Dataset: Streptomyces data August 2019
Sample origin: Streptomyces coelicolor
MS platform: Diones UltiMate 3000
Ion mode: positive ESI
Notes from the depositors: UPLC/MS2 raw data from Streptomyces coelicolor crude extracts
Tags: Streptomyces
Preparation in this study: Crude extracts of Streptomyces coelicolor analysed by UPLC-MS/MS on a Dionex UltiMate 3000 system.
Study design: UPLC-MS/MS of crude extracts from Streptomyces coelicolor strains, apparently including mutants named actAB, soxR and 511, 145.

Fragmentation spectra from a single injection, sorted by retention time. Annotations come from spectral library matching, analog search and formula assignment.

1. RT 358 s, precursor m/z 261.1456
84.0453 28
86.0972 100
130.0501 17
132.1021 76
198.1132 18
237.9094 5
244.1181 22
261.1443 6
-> C11H20N2O5, seen as [M+H]+. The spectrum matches gamma-Glutamylleucine, CC(C)CC(N=C(O)CCC(N)C(=O)O)C(=O)O (MSI level 2). A positional isomer or stereoisomer could give the same spectrum.
Peak assignments: 261.1443 precursor | 198.1132 C10H16NO3+ | 132.1021 C6H14NO2+ | 130.0501 C5H8NO3+ | 86.0972 C5H12N+ | 84.0453 C4H6NO+

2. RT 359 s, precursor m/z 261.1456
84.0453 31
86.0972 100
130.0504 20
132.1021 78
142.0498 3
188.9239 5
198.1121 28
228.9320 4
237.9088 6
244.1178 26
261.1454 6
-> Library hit: gamma-Glutamylleucine; C11H20N2O5; [M+H]+; CC(C)CC(N=C(O)CCC(N)C(=O)O)C(=O)O. Isomers are not excluded.
Peak assignments: 261.1454 precursor | 142.0498 C6H8NO3+ | 132.1021 C6H14NO2+ | 130.0504 C5H8NO3+ | 86.0972 C5H12N+ | 84.0453 C4H6NO+

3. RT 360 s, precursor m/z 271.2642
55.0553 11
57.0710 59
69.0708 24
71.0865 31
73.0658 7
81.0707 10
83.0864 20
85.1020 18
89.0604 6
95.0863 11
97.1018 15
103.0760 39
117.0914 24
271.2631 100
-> Likely formula C17H34O2 ([M+H]+, ion C17H35O2+). Estimated probability 0.99.
Ranked candidates for C17H34O2 [M+H]+: 38% Methyl hexadecanoate, CCCCCCCCCCCCCCCC(=O)OC | 62% not listed
Peak assignments: 271.2631 precursor | 117.0914 C6H13O2+ | 103.0760 C5H11O2+ | 97.1018 C7H13+ | 95.0863 C7H11+ | 85.1020 C6H13+ | 83.0864 C6H11+ | 81.0707 C6H9+ | 73.0658 C4H9O+ | 71.0865 C5H11+ | 69.0708 C5H9+ | 57.0710 C4H9+ | 55.0553 C4H7+

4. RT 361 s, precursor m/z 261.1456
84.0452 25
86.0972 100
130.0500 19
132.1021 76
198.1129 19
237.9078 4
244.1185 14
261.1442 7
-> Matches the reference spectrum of gamma-Glutamylleucine. Formula C11H20N2O5, ion [M+H]+, structure CC(C)CC(N=C(O)CCC(N)C(=O)O)C(=O)O. A positional isomer or stereoisomer could give the same spectrum.
Peak assignments: 261.1442 precursor | 244.1185 C11H18NO5+ | 198.1129 C10H16NO3+ | 132.1021 C6H14NO2+ | 130.0500 C5H8NO3+ | 86.0972 C5H12N+ | 84.0452 C4H6NO+

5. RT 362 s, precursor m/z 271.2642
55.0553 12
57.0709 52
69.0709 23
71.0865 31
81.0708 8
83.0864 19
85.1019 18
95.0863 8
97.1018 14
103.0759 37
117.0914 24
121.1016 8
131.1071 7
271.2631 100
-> Likely formula C17H34O2 ([M+H]+, ion C17H35O2+). Class: Fatty Acyls. Estimated probability 0.99.
Ranked candidates for C17H34O2 [M+H]+: 38% Methyl hexadecanoate, CCCCCCCCCCCCCCCC(=O)OC | 62% not listed
Peak assignments: 271.2631 precursor | 131.1071 C7H15O2+ | 121.1016 C9H13+ | 117.0914 C6H13O2+ | 103.0759 C5H11O2+ | 97.1018 C7H13+ | 95.0863 C7H11+ | 85.1019 C6H13+ | 83.0864 C6H11+ | 81.0708 C6H9+ | 71.0865 C5H11+ | 69.0709 C5H9+ | 57.0709 C4H9+ | 55.0553 C4H7+

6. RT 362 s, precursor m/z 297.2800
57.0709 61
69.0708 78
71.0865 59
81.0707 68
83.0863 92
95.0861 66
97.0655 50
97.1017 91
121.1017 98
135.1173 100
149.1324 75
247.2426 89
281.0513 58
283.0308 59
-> The ion is C19H37O2+. Class: Fatty Acyls. Estimated probability 1.00.
Peak assignments: 247.2426 C18H31+ | 149.1324 C11H17+ | 135.1173 C10H15+ | 121.1017 C9H13+ | 97.1017 C7H13+ | 97.0655 C6H9O+ | 95.0861 C7H11+ | 83.0863 C6H11+ | 81.0707 C6H9+ | 71.0865 C5H11+ | 69.0708 C5H9+ | 57.0709 C4H9+

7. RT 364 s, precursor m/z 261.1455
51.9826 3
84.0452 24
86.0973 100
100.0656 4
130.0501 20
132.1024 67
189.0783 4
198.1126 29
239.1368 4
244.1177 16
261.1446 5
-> C11H20N2O5, seen as [M+H]+. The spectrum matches gamma-Glutamylleucine, CC(C)CC(N=C(O)CCC(N)C(=O)O)C(=O)O (MSI level 2). No standard was run, so an isomer is possible. Compound class: Organic acids and derivatives > Carboxylic acids and derivatives.
Peak assignments: 261.1446 precursor | 132.1024 C6H14NO2+ | 130.0501 C5H8NO3+ | 86.0973 C5H12N+ | 84.0452 C4H6NO+

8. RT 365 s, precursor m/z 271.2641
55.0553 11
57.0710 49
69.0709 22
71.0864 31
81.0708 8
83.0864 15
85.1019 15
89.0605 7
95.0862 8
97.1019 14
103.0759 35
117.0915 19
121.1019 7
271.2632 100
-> Likely formula C17H34O2 ([M+H]+, ion C17H35O2+). Class: Fatty Acyls. Estimated probability 0.99.
Ranked candidates for C17H34O2 [M+H]+: 38% Methyl hexadecanoate, CCCCCCCCCCCCCCCC(=O)OC | 62% not listed
Peak assignments: 271.2632 precursor | 121.1019 C9H13+ | 117.0915 C6H13O2+ | 103.0759 C5H11O2+ | 97.1019 C7H13+ | 95.0862 C7H11+ | 85.1019 C6H13+ | 83.0864 C6H11+ | 81.0708 C6H9+ | 71.0864 C5H11+ | 69.0709 C5H9+ | 57.0710 C4H9+ | 55.0553 C4H7+
